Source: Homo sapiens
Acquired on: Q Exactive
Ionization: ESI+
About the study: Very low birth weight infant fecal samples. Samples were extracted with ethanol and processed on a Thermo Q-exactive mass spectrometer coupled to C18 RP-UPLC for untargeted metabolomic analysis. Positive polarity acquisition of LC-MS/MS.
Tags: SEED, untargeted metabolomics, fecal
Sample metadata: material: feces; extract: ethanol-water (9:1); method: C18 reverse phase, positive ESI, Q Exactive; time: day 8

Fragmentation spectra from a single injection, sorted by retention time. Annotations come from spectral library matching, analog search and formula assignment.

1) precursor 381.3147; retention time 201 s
81.070 / 262 (C6H9+)
93.070 / 153 (C7H9+)
95.086 / 246 (C7H11+)
105.070 / 148 (C8H9+)
107.086 / 214 (C8H11+)
109.101 / 365 (C8H13+)
133.101 / 150 (C10H13+)
145.101 / 229 (C11H13+)
147.117 / 150 (C11H15+)
159.117 / 249 (C12H15+)
161.133 / 139 (C12H17+)
213.164 / 186 (C16H21+)
363.305 / 185 (C27H39+ (loss of H2O))
381.315 / 999 (C27H41O+ (precursor))
Interpretation: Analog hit: 24-oxocholesterol (LMST01010133) | CC(C)C(=O)CCC(C)C1CCC2C3CC=C4CC(O)CCC4(C)C3CCC12C | [M+H-H2O]+ | delta -2.0157 | -H2. Ion formula C27H41O+. Treat the relationship as a lead only.

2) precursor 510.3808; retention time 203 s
81.070 / 230 (C6H9+)
95.086 / 266 (C7H11+)
107.086 / 225 (C8H11+)
109.101 / 199 (C8H13+)
147.117 / 186 (C11H15+)
159.117 / 183 (C12H15+)
161.133 / 172 (C12H17+)
237.148 / 265 (C14H21O3+)
253.195 / 486 (C19H25+)
255.211 / 341 (C19H27+)
281.226 / 267
439.321 / 999 (C29H43O3+ (loss of H9NO3))
440.325 / 326
457.333 / 334 (C29H45O4+ (loss of 2 H2O + NH3))
Interpretation: The ion is C29H52NO6+.

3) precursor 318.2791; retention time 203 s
60.045 / 13
81.070 / 15
83.049 / 16
83.086 / 15
95.086 / 20
99.044 / 23
100.112 / 165 (C6H14N+)
107.086 / 25
115.039 / 16
125.096 / 47 (C8H13O+)
143.107 / 30
203.143 / 22
219.175 / 999 (C15H23O+ (loss of C6H13N))
220.178 / 166
Interpretation: The ion is C21H36NO+.

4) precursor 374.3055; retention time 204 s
95.086 / 149 (C7H11+)
100.076 / 442
135.117 / 166 (C10H15+)
147.117 / 159 (C11H15+)
149.133 / 172 (C11H17+)
161.133 / 208 (C12H17+)
175.148 / 215 (C13H19+)
189.164 / 158 (C14H21+)
201.164 / 228 (C15H21+)
215.180 / 159 (C16H23+)
321.258 / 294 (C24H33+ (loss of 2 H2O + NH3))
339.268 / 476 (C24H35O+ (loss of H2O + NH3))
356.295 / 999 (C24H38NO+ (loss of H2O))
357.299 / 300
Interpretation: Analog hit: ChenoDeoxyCholic acid | CC(CCC(=O)O)C1CCC2C3C(O)CC4CC(O)CCC4(C)C3CCC12C | [M+H-H2O]+ | delta -0.9840 | +HN -O. Ion formula C24H40NO2+. Likely change: O replaced by NH (such as acid to amide). The scaffold is a hypothesis.

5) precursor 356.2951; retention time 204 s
81.070 / 255 (C6H9+)
85.029 / 295
95.086 / 284 (C7H11+)
100.076 / 485 (C5H10NO+)
107.086 / 264 (C8H11+)
121.101 / 244 (C9H13+)
147.117 / 236 (C11H15+)
161.133 / 263 (C12H17+)
175.148 / 273 (C13H19+)
201.164 / 375 (C15H21+)
215.180 / 278 (C16H23+)
321.258 / 303 (C24H33+ (loss of H2O + NH3))
339.268 / 559 (C24H35O+ (loss of NH3))
356.295 / 999 (C24H38NO+ (precursor))
Interpretation: The ion is C24H38NO+. Co-elutes with 4, which gives this ion as a fragment: possibly formed in the source.

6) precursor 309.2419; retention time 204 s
67.055 / 570 (C5H7+)
71.086 / 917 (C5H11+)
79.054 / 359 (C6H7+)
81.070 / 568 (C6H9+)
93.070 / 532 (C7H9+)
95.086 / 413 (C7H11+)
97.101 / 427 (C7H13+)
99.080 / 860 (C6H11O+)
107.086 / 514 (C8H11+)
109.101 / 375 (C8H13+)
125.096 / 463 (C8H13O+)
135.117 / 348 (C10H15+)
151.112 / 475 (C10H15O+)
277.216 / 999 (C18H29O2+ (loss of CH4O))
Interpretation: The ion is C19H33O3+.

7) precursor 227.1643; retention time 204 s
67.055 / 637 (C5H7+)
79.054 / 206 (C6H7+)
81.070 / 999 (C6H9+)
83.086 / 264 (C6H11+)
91.054 / 530 (C7H7+)
93.070 / 672 (C7H9+)
95.086 / 360 (C7H11+)
107.086 / 349 (C8H11+)
121.101 / 222 (C9H13+)
133.101 / 307 (C10H13+ (loss of C3H10O3))
135.117 / 362 (C10H15+ (loss of C3H8O3))
149.133 / 763 (C11H17+ (loss of C2H6O3))
159.117 / 414 (C12H15+ (loss of CH8O3))
195.138 / 251
Interpretation: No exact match. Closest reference: Dodecanedioic acid, O=C(O)CCCCCCCCCCC(=O)O ([M+H-H2O]+ 213.1485), shifted by +14.0157 (+CH2). Ion formula C13H23O3+. Treat the relationship as a lead only.

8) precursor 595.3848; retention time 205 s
81.070 / 200 (C6H9+)
95.086 / 241 (C7H11+)
109.101 / 321 (C8H13+)
127.112 / 426 (C8H15O+)
135.117 / 168 (C10H15+)
141.018 / 547 (C6H5O4+)
161.133 / 183 (C12H17+)
201.164 / 216 (C15H21+)
215.180 / 209 (C16H23+)
255.211 / 208 (C19H27+)
365.320 / 562 (C27H41+)
366.324 / 177
383.331 / 999 (C27H43O+)
384.334 / 291
Interpretation: The ion is C33H55O9+.

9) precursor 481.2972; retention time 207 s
81.070 / 554 (C6H9+)
95.086 / 639 (C7H11+)
107.086 / 393 (C8H11+)
109.101 / 503 (C8H13+)
121.101 / 355 (C9H13+)
145.101 / 336 (C11H13+)
147.117 / 351 (C11H15+)
159.117 / 355 (C12H15+)
215.180 / 394 (C16H23+)
365.321 / 480
383.331 / 764 (C27H43O+ (loss of H2O4S))
401.342 / 425 (C27H45O2+ (loss of SO3))
463.288 / 999 (C27H43O4S+ (loss of H2O))
464.290 / 355
Interpretation: Ion C27H45O5S+, likely [M+H-2H2O]+ of C27H48O7S; structure open. Class: Steroids and steroid derivatives.
Candidates for C27H48O7S [M+H-2H2O]+, with the chance of each: CC(CCCC(C)C1CCC2C3C(O)CC4CC(O)CCC4(C)C3CC(O)C12C)COS(=O)(=O)O (in silico): 10%; none of these: 90%

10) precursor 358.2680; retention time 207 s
57.070 / 119
70.065 / 238
71.086 / 83
81.070 / 105 (C6H9+)
85.029 / 496
86.032 / 110
95.086 / 150 (C7H11+)
109.101 / 108 (C8H13+)
113.071 / 290 (C5H9N2O+)
114.055 / 98 (C5H8NO2+)
115.087 / 171 (C5H11N2O+)
159.077 / 999 (C6H11N2O3+)
183.174 / 82 (C12H23O+)
341.244 / 185 (C18H33N2O4+ (loss of NH3))
Interpretation: Formula C18H35N3O4, ion [M+H]+. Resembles Citrulline-C12:0 (CCCCCCCCCCCC(=O)NC(CCCNC(N)=O)C(=O)O) but not peak for peak; possibly an isomer. Chain isomers are possible.

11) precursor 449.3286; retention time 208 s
81.070 / 55 (C6H9+)
95.085 / 52 (C7H11+)
107.086 / 62 (C8H11+)
129.054 / 55 (C6H9O3+)
133.065 / 999 (C9H9O+)
134.068 / 121
145.101 / 49 (C11H13+)
159.117 / 50 (C12H15+)
213.164 / 63 (C16H21+)
279.122 / 64 (C15H19O5+)
297.133 / 241
298.136 / 52
413.305 / 345 (C27H41O3+ (loss of 2 H2O))
414.308 / 108
Interpretation: The ion is C27H45O5+.

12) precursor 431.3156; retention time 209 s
81.070 / 64 (C6H9+)
95.086 / 77 (C7H11+)
107.086 / 70 (C8H11+)
109.101 / 53 (C8H13+)
129.055 / 55 (C6H9O3+)
133.065 / 999 (C9H9O+)
134.068 / 91
145.101 / 90 (C11H13+)
147.117 / 52 (C11H15+)
159.117 / 60 (C12H15+)
395.294 / 62 (C27H39O2+ (loss of 2 H2O))
413.305 / 426 (C27H41O3+ (loss of H2O))
414.308 / 130
431.316 / 54 (C27H43O4+ (precursor))
Interpretation: The ion is C27H43O4+. Class: Steroids and steroid derivatives.

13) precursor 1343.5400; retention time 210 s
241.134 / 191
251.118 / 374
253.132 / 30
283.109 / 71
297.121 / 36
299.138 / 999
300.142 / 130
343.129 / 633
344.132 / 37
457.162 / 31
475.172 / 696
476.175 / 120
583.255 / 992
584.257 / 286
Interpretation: Unassigned.

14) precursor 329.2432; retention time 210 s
57.070 / 62 (C4H9+)
71.086 / 42 (C5H11+)
83.061 / 147 (C4H7N2+)
84.045 / 217 (C4H6NO+)
85.101 / 27 (C6H13+)
95.086 / 56 (C7H11+)
101.071 / 86 (C4H9N2O+)
109.101 / 38 (C8H13+)
129.066 / 406 (C5H9N2O2+)
130.050 / 999 (C5H8NO3+)
131.053 / 54
147.076 / 350 (C5H11N2O3+)
183.174 / 42 (C12H23O+)
200.201 / 100 (C12H26NO+)
Interpretation: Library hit: C(=O)(O)C(CCC(N)=O)NC(=O)CCCCCCCCCCC; C17H32N2O4; [M+H]+. Chain, branch and double-bond positions are not determined.

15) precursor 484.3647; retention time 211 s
81.070 / 189 (C6H9+)
89.060 / 213
95.086 / 182 (C7H11+)
107.086 / 151 (C8H11+)
113.060 / 156 (C6H9O2+)
121.101 / 121 (C9H13+)
145.101 / 132 (C11H13+)
151.097 / 169 (C6H15O4+)
159.117 / 136 (C12H15+)
211.169 / 239 (C13H23O2+)
413.306 / 999 (C27H41O3+ (loss of H9NO3))
414.309 / 347
431.316 / 491 (C27H43O4+ (loss of 2 H2O + NH3))
432.319 / 138
Interpretation: Ion C27H50NO6+, likely [M+NH4]+ of C27H46O6; structure open.
Candidates for C27H46O6 [M+NH4]+, with the chance of each: CC(CCC(O)C(C)C(=O)O)C1CCC2C3C(O)CC4CC(O)CCC4(C)C3CC(O)C12C: 13%; CC(CCCC(C)(O)C(=O)O)C1CCC2C3C(O)CC4CC(O)CCC4(C)C3CC(O)C12C: 11%; CC(CCC(O)C(C)C(=O)O)C1C(O)CC2C3C(O)CC4CC(O)CCC4(C)C3CCC21C: 3%; none of these: 73%

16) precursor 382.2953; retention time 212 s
60.081 / 268 (C3H10N+)
69.070 / 661 (C5H9+)
81.070 / 74 (C6H9+)
83.086 / 81 (C6H11+)
85.029 / 999 (C4H5O2+)
95.086 / 71 (C7H11+)
97.101 / 66 (C7H13+)
109.101 / 239 (C8H13+)
123.117 / 235 (C9H15+)
139.112 / 60
144.102 / 66 (C7H14NO2+)
153.127 / 59
203.179 / 55 (C15H23+)
382.295 / 933 (C22H40NO4+ (precursor))
Interpretation: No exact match. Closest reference: CAR 18:2 ([M+H]+ 424.3421), shifted by -42.0470 (-C3H6). So [M+H]+ of C22H39NO4. Suggests C3H6 fewer (shorter chain). The scaffold is a hypothesis.

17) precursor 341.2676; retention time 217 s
57.034 / 999 (C3H5O+)
67.055 / 612 (C5H7+)
81.070 / 737 (C6H9+)
91.054 / 497 (C7H7+)
93.070 / 715 (C7H9+)
95.086 / 594 (C7H11+)
107.086 / 531 (C8H11+)
109.065 / 481 (C7H9O+)
109.101 / 510 (C8H13+)
119.086 / 450 (C9H11+)
129.070 / 449 (C10H9+)
131.086 / 482 (C10H11+)
137.096 / 515 (C9H13O+)
277.216 / 619 (C18H29O2+ (loss of C2H8O2))
Interpretation: Ion C20H37O4+, likely [M+H]+ of C20H36O4; structure open.

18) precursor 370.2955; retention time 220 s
60.081 / 126 (C3H10N+)
85.028 / 999 (C4H5O2+)
86.032 / 39
89.060 / 48
95.086 / 22
109.101 / 22
121.101 / 24
133.086 / 26
135.117 / 21
144.102 / 29
191.179 / 26
209.190 / 24
311.221 / 42 (C18H31O4+ (loss of C3H9N))
370.295 / 360 (C21H40NO4+ (precursor))
Interpretation: [M+H]+ of CAR 14:1, C21H39NO4 (rule-based lipid annotation).

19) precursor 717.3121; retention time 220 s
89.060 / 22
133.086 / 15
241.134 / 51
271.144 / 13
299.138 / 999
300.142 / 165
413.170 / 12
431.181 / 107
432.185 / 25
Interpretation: No confident match or formula.

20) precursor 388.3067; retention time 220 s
59.050 / 353 (C3H7O+)
81.070 / 294 (C6H9+)
83.086 / 216 (C6H11+)
89.060 / 999
93.070 / 542 (C7H9+)
95.086 / 391 (C7H11+)
107.086 / 191 (C8H11+)
109.101 / 193 (C8H13+)
111.081 / 207 (C7H11O+)
121.101 / 192 (C9H13+)
133.086 / 558
135.117 / 232 (C10H15+)
149.060 / 244 (C9H9O2+)
333.107 / 199
Interpretation: Ion C21H42NO5+, likely [M+NH4]+ of C21H38O5; structure open.
